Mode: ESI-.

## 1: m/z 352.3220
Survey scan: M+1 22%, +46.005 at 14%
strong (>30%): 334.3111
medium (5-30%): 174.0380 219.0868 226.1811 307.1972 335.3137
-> C22H42NO2-; most likely C22H43NO2 as [M-H]-. No structure assigned. Confidence 0.91. tR 525 s.
Chance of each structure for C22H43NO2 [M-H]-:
4-[[(Z)-octadec-9-enyl]amino]butanoic acid, CCCCCCCCC=CCCCCCCCCNCCCC(=O)O: 0.13
CCCCCCC=CCC(CCC(C)C)CC(CCN)CCC(=O)O (in silico): 0.03
something else: 0.84
Peak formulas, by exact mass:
334.3111 C22H40NO- loss of H2O
226.1811 C13H24NO2-

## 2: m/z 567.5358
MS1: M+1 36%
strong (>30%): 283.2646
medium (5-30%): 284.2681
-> The ion is C36H71O4-. Confidence 1.00. tR 599 s.
Peak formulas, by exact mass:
283.2646 C18H35O2-

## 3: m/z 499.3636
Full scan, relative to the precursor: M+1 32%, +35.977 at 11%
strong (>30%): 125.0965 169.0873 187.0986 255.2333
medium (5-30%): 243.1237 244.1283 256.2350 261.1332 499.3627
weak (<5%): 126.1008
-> The ion is C28H51O7-. Likely class: Glycerolipids. Confidence 1.00. tR 557 s.
Peak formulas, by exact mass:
499.3627 C28H51O7- precursor
255.2333 C16H31O2-
243.1237 C12H19O5-
187.0986 C9H15O4-
169.0873 C9H13O3-
125.0965 C8H13O-

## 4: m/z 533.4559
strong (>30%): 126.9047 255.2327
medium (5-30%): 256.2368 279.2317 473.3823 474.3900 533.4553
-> The ion is C32H62NaO4-. Another ion of the same compound would help confirm this. Confidence 0.97. tR 537 s.
Peak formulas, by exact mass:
533.4553 C32H62NaO4- precursor
279.2317 C16H32NaO2-
255.2327 C16H31O2-

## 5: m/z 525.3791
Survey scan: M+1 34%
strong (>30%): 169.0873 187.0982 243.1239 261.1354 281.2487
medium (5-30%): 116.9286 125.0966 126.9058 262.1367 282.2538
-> The ion is C30H53O7-. Likely class: Glycerolipids. Confidence 1.00. tR 564 s.
Peak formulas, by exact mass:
281.2487 C18H33O2-
261.1354 C12H21O6-
243.1239 C12H19O5-
187.0982 C9H15O4-
169.0873 C9H13O3-
125.0966 C8H13O-

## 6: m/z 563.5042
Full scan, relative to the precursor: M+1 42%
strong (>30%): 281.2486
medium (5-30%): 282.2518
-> The ion is C36H67O4-. Likely class: Fatty Acyls. Confidence 0.99. tR 551 s.
Peak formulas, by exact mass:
281.2486 C18H33O2-

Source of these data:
Organism or sample type: Asparagopsis taxiformis
MS platform: Bruker timsTOF
Study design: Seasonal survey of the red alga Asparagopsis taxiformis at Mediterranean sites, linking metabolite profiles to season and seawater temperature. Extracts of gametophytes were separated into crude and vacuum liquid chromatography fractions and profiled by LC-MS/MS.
This injection: material: gametophyte thalli; sampling year: 2021; time: Winter; chromatography: Reversed phase; Phenomenex Kinetex C18 (50 x 2.1mm,1.7um)
Data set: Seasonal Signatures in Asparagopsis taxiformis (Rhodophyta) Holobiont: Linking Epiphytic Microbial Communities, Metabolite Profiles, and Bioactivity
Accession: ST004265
